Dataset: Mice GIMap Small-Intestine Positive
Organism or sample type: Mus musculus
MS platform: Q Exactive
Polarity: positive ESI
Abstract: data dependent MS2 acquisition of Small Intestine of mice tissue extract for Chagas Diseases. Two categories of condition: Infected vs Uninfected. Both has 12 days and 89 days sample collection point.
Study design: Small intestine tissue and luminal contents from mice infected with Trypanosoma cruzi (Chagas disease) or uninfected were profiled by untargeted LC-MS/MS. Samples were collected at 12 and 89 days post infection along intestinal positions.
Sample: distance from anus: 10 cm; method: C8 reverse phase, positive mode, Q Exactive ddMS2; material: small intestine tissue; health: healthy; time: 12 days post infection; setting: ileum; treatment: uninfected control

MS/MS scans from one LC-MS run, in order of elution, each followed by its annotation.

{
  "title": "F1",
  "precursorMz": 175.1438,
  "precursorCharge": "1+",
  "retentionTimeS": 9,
  "ms2": [[55.054, 173, "C4H7+ loss of C4H12N2O2"], [56.050, 184, "C3H6N+ loss of C5H13NO2"], [58.065, 411, "C3H8N+ loss of C5H11NO2"], [60.045, 221, "C2H6NO+ loss of C6H13NO"], [70.065, 239, "C4H8N+ loss of C4H11NO2"], [72.081, 1000, "C4H10N+ loss of C4H9NO2"], [74.060, 150, "C3H8NO+ loss of C5H11NO"], [84.081, 531, "C5H10N+ loss of C3H9NO2"], [86.060, 257, "C4H8NO+ loss of C4H11NO"], [86.096, 234, "C5H12N+ loss of C3H7NO2"], [88.021, 245], [91.054, 316, "C7H7+ loss of CH12N2O2"], [98.060, 213, "C5H8NO+ loss of C3H11NO"], [98.096, 154, "C6H12N+ loss of C2H7NO2"], [100.076, 412, "C5H10NO+ loss of C3H9NO"], [102.091, 199, "C5H12NO+ loss of C3H7NO"], [105.070, 210], [112.075, 875, "C6H10NO+ loss of C2H9NO"], [119.085, 262], [130.065, 428], [130.086, 208, "C6H12NO2+ loss of C2H7N"], [132.044, 177], [157.096, 157], [158.060, 158], [158.081, 245], [158.117, 432, "C8H16NO2+ loss of NH3"], [158.153, 158], [175.145, 423, "C8H19N2O2+ (precursor)"]]
}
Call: C8H19N2O2+; most likely C8H18N2O2 as [M+H]+. No structure assigned.
Structure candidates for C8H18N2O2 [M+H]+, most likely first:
- CC(O)CC(=O)NCCCCN (in silico) (0.14)
- CCC(O)C(=O)NCCCCN (in silico) (0.05)
- not listed (0.81)

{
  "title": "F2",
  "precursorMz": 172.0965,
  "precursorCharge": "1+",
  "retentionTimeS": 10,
  "ms2": [[55.054, 328, "C4H7+ loss of C4H7NO3"], [56.050, 463, "C3H6N+ loss of C5H8O3"], [57.070, 195, "C4H9+ loss of C4H5NO3"], [58.065, 246, "C3H8N+ loss of C5H6O3"], [60.045, 255, "C2H6NO+ loss of C6H8O2"], [69.070, 213, "C5H9+ loss of C3H5NO3"], [70.065, 589, "C4H8N+ loss of C4H6O3"], [72.044, 315, "C3H6NO+ loss of C5H8O2"], [72.081, 423, "C4H10N+ loss of C4H4O3"], [72.937, 261], [82.065, 216, "C5H8N+ loss of C3H6O3"], [84.044, 1000, "C4H6NO+ loss of C4H8O2"], [84.081, 348, "C5H10N+ loss of C3H4O3"], [85.039, 294], [98.060, 468, "C5H8NO+ loss of C3H6O2"], [99.055, 326], [112.039, 236, "C5H6NO2+ loss of C3H8O"], [112.075, 295, "C6H10NO+ loss of C2H4O2"], [113.964, 569], [126.055, 448, "C6H8NO2+ loss of C2H6O"], [126.091, 855, "C7H12NO+ loss of CH2O2"], [126.128, 589], [127.050, 461], [130.050, 317, "C5H8NO3+ loss of C3H6"], [154.086, 397, "C8H12NO2+ loss of H2O"], [154.122, 204], [155.045, 415], [172.096, 727, "C8H14NO3+ (precursor)"]]
}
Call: C8H14NO3+; most likely C8H13NO3 as [M+H]+. No structure assigned.

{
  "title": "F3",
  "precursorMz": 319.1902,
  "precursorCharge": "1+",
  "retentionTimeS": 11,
  "ms2": [[55.054, 181, "C4H7+"], [67.054, 322, "C5H7+"], [79.054, 232, "C6H7+"], [81.070, 417, "C6H9+"], [91.054, 211, "C7H7+"], [93.070, 337, "C7H9+"], [95.085, 420, "C7H11+"], [105.070, 427, "C8H9+"], [107.086, 275, "C8H11+"], [109.101, 182, "C8H13+"], [119.085, 271, "C9H11+"], [121.064, 149, "C8H9O+ loss of C11H18O3"], [131.086, 196, "C10H11+ loss of C9H16O4"], [133.101, 251, "C10H13+ loss of C9H14O4"], [143.085, 155, "C11H11+ loss of C8H16O4"], [145.101, 235, "C11H13+ loss of C8H14O4"], [149.096, 163], [157.101, 157, "C12H13+ loss of C7H14O4"], [159.080, 159], [159.117, 148, "C12H15+ loss of C7H12O4"], [161.096, 155], [169.101, 152, "C13H13+ loss of C6H14O4"], [183.117, 163, "C14H15+ loss of C5H12O4"], [255.174, 190, "C18H23O+ loss of CH2O2 + H2O"], [265.158, 167, "C19H21O+ loss of 3 H2O"], [283.169, 519, "C19H23O2+ loss of 2 H2O"], [301.179, 684, "C19H25O3+ loss of H2O"], [319.190, 1000, "C19H27O4+ (precursor)"]]
}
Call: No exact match. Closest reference: Gitoxigenin, CC12CCC(O)CC1CCC1C2CCC2(C)C(C3=CC(=O)OC3)C(O)CC12O ([M+H-H2O]+ 373.2373), shifted by -54.0470 (-C4H6). That gives C19H27O4+. The link is tentative.
